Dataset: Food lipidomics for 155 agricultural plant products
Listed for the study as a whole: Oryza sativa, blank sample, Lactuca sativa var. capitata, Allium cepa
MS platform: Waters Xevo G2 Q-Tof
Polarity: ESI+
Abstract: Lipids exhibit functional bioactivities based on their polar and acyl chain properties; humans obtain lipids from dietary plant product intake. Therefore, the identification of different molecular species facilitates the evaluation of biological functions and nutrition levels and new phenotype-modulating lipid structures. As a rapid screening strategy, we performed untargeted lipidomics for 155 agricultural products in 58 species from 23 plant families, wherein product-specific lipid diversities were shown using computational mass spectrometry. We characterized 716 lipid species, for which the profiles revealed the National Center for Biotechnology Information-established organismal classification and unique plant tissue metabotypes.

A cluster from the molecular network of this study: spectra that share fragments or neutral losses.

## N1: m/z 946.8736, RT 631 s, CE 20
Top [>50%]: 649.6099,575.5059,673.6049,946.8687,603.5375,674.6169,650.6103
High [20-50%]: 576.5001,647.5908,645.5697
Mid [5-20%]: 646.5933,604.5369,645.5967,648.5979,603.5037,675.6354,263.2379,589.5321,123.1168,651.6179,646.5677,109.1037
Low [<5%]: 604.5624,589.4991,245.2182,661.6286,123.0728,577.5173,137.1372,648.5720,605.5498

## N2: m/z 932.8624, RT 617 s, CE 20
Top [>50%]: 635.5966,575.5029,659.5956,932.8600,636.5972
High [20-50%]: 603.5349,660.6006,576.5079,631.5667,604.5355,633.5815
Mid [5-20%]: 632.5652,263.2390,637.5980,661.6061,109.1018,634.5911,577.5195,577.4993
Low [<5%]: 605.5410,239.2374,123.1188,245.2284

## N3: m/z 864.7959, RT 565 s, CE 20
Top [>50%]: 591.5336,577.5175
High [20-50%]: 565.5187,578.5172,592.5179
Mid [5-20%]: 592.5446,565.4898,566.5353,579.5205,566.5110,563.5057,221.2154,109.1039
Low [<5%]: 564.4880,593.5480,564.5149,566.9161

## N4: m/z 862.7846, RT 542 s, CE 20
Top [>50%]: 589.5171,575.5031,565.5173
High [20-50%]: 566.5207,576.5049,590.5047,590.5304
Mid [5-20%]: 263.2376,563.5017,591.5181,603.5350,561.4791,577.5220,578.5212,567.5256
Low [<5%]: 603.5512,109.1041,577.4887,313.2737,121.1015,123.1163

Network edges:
N2 - N4: 70.0778 (+C5H10)
N3 - N4: 2.0112 (+H2)
N1 - N4: 84.0890 (+C6H12)

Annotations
N4: Lipid: TG 51:2 (C54H100O6, [M+NH4]+).
N2: Main product ions: 659.5956 C43H79O4+, 635.5966 C41H79O4+, 633.5815 C41H77O4+, 631.5667 C41H75O4+, 603.5349 C39H71O4+, 575.5029 C37H67O4+. triacylglycerol; TG 56:2; C59H110O6; [M+NH4]+.
N3: Fragments: 591.5336 C38H71O4+, 577.5175 C37H69O4+. The ion is C54H106NO6+.
N1: Peaks explained: 650.6103 C41H80NO4+, 649.6099 C42H81O4+, 603.5375 C39H71O4+, 575.5059 C37H67O4+. The ion is best explained as C60H116NO6+.
